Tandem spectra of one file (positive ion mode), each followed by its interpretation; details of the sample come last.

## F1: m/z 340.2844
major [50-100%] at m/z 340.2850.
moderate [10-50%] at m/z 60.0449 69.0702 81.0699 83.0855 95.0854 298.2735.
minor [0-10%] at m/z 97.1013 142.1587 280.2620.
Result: Likely formula C20H37NO3 ([M+H]+, ion C20H38NO3+). Observed at 7.1 min.
Annotated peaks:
  60.0449 C2H6NO+
  69.0702 C5H9+
  81.0699 C6H9+
  83.0855 C6H11+
  95.0854 C7H11+
  97.1013 C7H13+
  142.1587 C9H20N+
  298.2735 C18H36NO2+ (C2H2O lost)
  340.2850 C20H38NO3+ (precursor)

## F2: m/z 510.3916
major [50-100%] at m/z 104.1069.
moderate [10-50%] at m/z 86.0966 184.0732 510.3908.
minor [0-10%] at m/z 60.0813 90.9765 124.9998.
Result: [M+H]+ of LPC O-18:0, C26H56NO6P; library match, given at the level the spectrum supports. Branching and the place of the chain on the backbone are not determined. Class: ether lysophosphatidylcholine. Observed at 7.1 min.
Annotated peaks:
  60.0813 C3H10N+
  86.0966 C5H12N+
  104.1069 C5H14NO+
  124.9998 C2H6O4P+
  184.0732 C5H15NO4P+
  510.3908 C26H57NO6P+ (precursor)

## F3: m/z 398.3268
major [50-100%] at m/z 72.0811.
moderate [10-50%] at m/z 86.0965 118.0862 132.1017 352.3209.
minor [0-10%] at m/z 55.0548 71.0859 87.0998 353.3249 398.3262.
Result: The ion is C23H44NO4+. Class: Carboxylic acids and derivatives. Observed at 6.9 min.
Annotated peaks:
  55.0548 C4H7+
  71.0859 C5H11+
  72.0811 C4H10N+
  86.0965 C5H12N+
  118.0862 C5H12NO2+
  132.1017 C6H14NO2+
  352.3209 C22H42NO2+ (CH2O2 lost)
  398.3262 C23H44NO4+ (precursor)

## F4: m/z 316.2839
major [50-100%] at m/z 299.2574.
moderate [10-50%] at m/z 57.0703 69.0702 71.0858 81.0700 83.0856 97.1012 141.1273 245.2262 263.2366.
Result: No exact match. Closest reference: Nephromopsic acid, CCCCCCCCCCCCCC1OC(=O)C(C)C1C(=O)O ([M+NH4]+ 344.2795), shifted by -27.9949 (-CO). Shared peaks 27, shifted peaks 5. Likely C18H34O3, observed as [M+NH4]+. The formula is firmer than the structure. Observed at 7.0 min.
Annotated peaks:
  57.0703 C4H9+
  69.0702 C5H9+
  71.0858 C5H11+
  81.0700 C6H9+
  83.0856 C6H11+
  97.1012 C7H13+
  245.2262 C18H29+ (H9NO3 lost)
  263.2366 C18H31O+ (2 H2O + NH3 lost)
  299.2574 C18H35O3+ (NH3 lost)

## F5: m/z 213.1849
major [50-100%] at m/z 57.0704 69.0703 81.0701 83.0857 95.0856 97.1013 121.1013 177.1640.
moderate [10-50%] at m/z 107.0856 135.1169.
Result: The ion is C13H25O2+. Observed at 6.9 min.
Chance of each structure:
  13-Hydroxytridecanoic acid, O=C(O)CCCCCCCCCCCCO as [M+H-H2O]+, p=4%
  delta-Tridecalactone, CCCCCCCCC1CCCC(=O)O1 as [M+H]+, p=4%
  8-hydroxytridecanoic acid, CCCCCC(O)CCCCCCC(=O)O as [M+H-H2O]+, p=3%
  none of these, p=89%
Annotated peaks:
  57.0704 C4H9+
  69.0703 C5H9+
  81.0701 C6H9+
  83.0857 C6H11+
  95.0856 C7H11+
  97.1013 C7H13+
  107.0856 C8H11+
  135.1169 C10H15+ (C3H10O2 lost)
  177.1640 C13H21+ (2 H2O lost)

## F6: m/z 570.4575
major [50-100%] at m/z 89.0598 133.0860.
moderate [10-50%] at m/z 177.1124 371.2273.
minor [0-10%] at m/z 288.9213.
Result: Likely formula C29H60O9 ([M+NH4]+, ion C29H64NO9+). Class: Organooxygen compounds. Observed at 7.2 min.
Chance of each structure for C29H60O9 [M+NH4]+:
  CCCCCCCCCCCC(C)OCCOCCOCCOCCOCCOCCOCCOCCO, p=26%
  CCCCCCCCCCCCCOCCOCCOCCOCCOCCOCCOCCOCCO, p=14%
  CCCCCCCCCCC(CC)OCCOCCOCCOCCOCCOCCOCCOCCO (in silico), p=4%
  CCCCCCC(CCCCCC)OCCOCCOCCOCCOCCOCCOCCOCCO (in silico), p=3%
  none of these, p=53%
Annotated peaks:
  89.0598 C4H9O2+
  133.0860 C6H13O3+
  177.1124 C8H17O4+
  371.2273 C16H35O9+

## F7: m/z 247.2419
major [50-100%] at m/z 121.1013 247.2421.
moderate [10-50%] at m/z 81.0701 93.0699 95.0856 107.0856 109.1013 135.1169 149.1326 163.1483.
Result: The ion is C18H31+. Observed at 6.9 min.
Annotated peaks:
  81.0701 C6H9+
  93.0699 C7H9+
  95.0856 C7H11+
  107.0856 C8H11+
  109.1013 C8H13+
  121.1013 C9H13+
  135.1169 C10H15+
  149.1326 C11H17+ (C7H14 lost)
  163.1483 C12H19+ (C6H12 lost)
  247.2421 C18H31+ (precursor)

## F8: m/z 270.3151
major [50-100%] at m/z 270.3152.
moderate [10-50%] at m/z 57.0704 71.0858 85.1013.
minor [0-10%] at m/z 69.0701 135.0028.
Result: The ion is C18H40N+. Class: Organonitrogen compounds. Observed at 7.0 min.
Annotated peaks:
  57.0704 C4H9+
  69.0701 C5H9+
  71.0858 C5H11+
  85.1013 C6H13+
  270.3152 C18H40N+ (precursor)

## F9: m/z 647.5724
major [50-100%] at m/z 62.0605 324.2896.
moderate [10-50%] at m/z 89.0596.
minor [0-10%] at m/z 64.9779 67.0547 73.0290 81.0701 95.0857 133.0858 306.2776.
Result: The ion is C40H75N2O4+. Observed at 6.9 min.
Annotated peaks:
  62.0605 C2H8NO+
  81.0701 C6H9+
  324.2896 C20H38NO2+

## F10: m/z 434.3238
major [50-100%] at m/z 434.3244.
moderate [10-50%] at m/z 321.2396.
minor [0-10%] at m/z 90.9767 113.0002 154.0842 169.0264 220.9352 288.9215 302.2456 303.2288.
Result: Likely formula C24H45NO4 ([M+Na]+, ion C24H45NNaO4+). This ion alone may not settle the call. Observed at 7.1 min.
Annotated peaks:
  154.0842 C6H13NNaO2+
  302.2456 C18H33NNaO+
  303.2288 C18H32NaO2+
  321.2396 C18H34NaO3+
  434.3244 C24H45NNaO4+ (precursor)

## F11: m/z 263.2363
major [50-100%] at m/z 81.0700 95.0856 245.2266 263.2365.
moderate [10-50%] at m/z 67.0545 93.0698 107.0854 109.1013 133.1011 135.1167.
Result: The ion is C18H31O+. Class: Fatty Acyls. Observed at 7.0 min.
Annotated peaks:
  67.0545 C5H7+
  81.0700 C6H9+
  93.0698 C7H9+
  95.0856 C7H11+
  107.0854 C8H11+
  109.1013 C8H13+
  133.1011 C10H13+
  135.1167 C10H15+
  245.2266 C18H29+ (H2O lost)
  263.2365 C18H31O+ (precursor)

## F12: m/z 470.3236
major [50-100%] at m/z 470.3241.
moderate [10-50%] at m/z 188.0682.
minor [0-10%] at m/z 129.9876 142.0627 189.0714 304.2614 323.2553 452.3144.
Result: Likely formula C27H45NO4 ([M+Na]+, ion C27H45NNaO4+). Class: Carboxylic acids and derivatives. Observed at 7.0 min.
Annotated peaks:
  142.0627 C8H9NNa+
  188.0682 C9H11NNaO2+
  304.2614 C18H35NNaO+
  323.2553 C18H36NaO3+
  452.3144 C27H43NNaO3+ (H2O lost)
  470.3241 C27H45NNaO4+ (precursor)

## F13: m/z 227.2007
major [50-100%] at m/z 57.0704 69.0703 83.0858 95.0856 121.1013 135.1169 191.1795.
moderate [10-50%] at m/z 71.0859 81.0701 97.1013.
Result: The ion is C14H27O2+. Observed at 6.9 min.
Annotated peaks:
  57.0704 C4H9+
  69.0703 C5H9+
  71.0859 C5H11+
  81.0701 C6H9+
  83.0858 C6H11+
  95.0856 C7H11+
  97.1013 C7H13+
  121.1013 C9H13+
  191.1795 C14H23+ (2 H2O lost)

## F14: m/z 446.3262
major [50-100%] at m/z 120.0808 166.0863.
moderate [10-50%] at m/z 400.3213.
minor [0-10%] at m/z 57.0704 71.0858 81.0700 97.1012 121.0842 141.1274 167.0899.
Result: The ion is C27H44NO4+. Class: Carboxylic acids and derivatives. Observed at 7.1 min.
Annotated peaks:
  120.0808 C8H10N+
  166.0863 C9H12NO2+
  400.3213 C26H42NO2+ (CH2O2 lost)

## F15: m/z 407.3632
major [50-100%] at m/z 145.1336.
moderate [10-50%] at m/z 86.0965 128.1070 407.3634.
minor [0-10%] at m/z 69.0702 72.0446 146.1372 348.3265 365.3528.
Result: The ion is C25H47N2O2+. Observed at 7.1 min.
Annotated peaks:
  72.0446 C3H6NO+
  86.0965 C5H12N+
  128.1070 C7H14NO+
  145.1336 C7H17N2O+
  348.3265 C23H42NO+ (C2H5NO lost)
  365.3528 C23H45N2O+ (C2H2O lost)
  407.3634 C25H47N2O2+ (precursor)

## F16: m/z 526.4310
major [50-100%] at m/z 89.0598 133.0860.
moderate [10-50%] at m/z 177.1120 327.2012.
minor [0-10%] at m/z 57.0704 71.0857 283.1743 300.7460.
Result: Likely formula C27H56O8 ([M+NH4]+, ion C27H60NO8+). Class: Organooxygen compounds. Observed at 7.2 min.
Chance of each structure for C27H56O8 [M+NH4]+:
  CCCCCCCCCCCCCOCCOCCOCCOCCOCCOCCOCCO, p=19%
  CCCCCCCCCCCC(C)OCCOCCOCCOCCOCCOCCOCCO (in silico), p=10%
  none of these, p=71%
Annotated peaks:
  327.2012 C14H31O8+

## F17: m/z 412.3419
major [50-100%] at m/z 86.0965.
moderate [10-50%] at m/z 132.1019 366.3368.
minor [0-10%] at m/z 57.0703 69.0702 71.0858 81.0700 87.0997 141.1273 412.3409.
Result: Level 3: related to the [M+H]+ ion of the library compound, CCCCCCCCCCCCCCC(=O)NC(CC(C)C)C(=O)O, with +C3H4O (+56.0262 Da). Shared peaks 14, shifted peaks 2. That gives C24H45NO4 ([M+H]+). Observed at 7.1 min.
Annotated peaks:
  57.0703 C4H9+
  69.0702 C5H9+
  71.0858 C5H11+
  81.0700 C6H9+
  86.0965 C5H12N+
  132.1019 C6H14NO2+
  141.1273 C9H17O+
  366.3368 C23H44NO2+ (CH2O2 lost)
  412.3409 C24H46NO4+ (precursor)

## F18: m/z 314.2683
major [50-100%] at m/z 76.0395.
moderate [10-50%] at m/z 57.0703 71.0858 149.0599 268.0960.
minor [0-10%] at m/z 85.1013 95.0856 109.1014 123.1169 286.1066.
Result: Formula C18H35NO3, ion [M+H]+. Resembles N-palmitoylglycine (CCCCCCCCCCCCCCCC(=O)NCC(=O)O) but not peak for peak; possibly an isomer. Chain, branch and double-bond positions are not determined. Compound class: Organic acids and derivatives > Carboxylic acids and derivatives. Observed at 7.2 min.
Annotated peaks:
  57.0703 C4H9+
  71.0858 C5H11+
  76.0395 C2H6NO2+
  85.1013 C6H13+
  95.0856 C7H11+
  109.1014 C8H13+
  123.1169 C9H15+

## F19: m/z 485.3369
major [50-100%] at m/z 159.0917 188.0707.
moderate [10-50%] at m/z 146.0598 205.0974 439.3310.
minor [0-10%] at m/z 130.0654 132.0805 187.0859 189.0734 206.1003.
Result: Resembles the [M+H]+ spectrum of 3-hydroxyhexadecanoyl tryptophan (CCCCCCCCCCCCCC(O)CC(=O)NC(Cc1c[nH]c2ccccc12)C(=O)O, m/z 459.3217); the precursor differs by +C2H2. 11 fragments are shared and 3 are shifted. Likely C29H44N2O4, observed as [M+H]+. Most simply C2H2 more (two carbons and a double bond), position undetermined. Observed at 7.0 min.
Annotated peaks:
  130.0654 C9H8N+
  132.0805 C9H10N+
  146.0598 C9H8NO+
  159.0917 C10H11N2+
  187.0859 C11H11N2O+
  188.0707 C11H10NO2+
  205.0974 C11H13N2O2+
  439.3310 C28H43N2O2+ (CH2O2 lost)

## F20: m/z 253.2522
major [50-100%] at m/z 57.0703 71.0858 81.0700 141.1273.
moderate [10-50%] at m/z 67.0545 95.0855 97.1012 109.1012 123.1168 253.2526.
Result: The ion is C17H33O+. Class: Fatty Acyls. Observed at 7.0 min.
Annotated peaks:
  57.0703 C4H9+
  67.0545 C5H7+
  71.0858 C5H11+
  81.0700 C6H9+
  95.0855 C7H11+
  97.1012 C7H13+
  109.1012 C8H13+
  123.1168 C9H15+
  141.1273 C9H17O+
  253.2526 C17H33O+ (precursor)

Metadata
Sample origin: Homo sapiens
MS platform: Q Exactive
Preparation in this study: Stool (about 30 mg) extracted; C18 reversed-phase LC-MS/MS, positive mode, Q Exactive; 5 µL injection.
Clinical group: inflammatory bowel disease
Material: feces
Method: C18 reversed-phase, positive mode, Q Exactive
Data set: SEED - Hyperbaric
Keywords: stool
Accession: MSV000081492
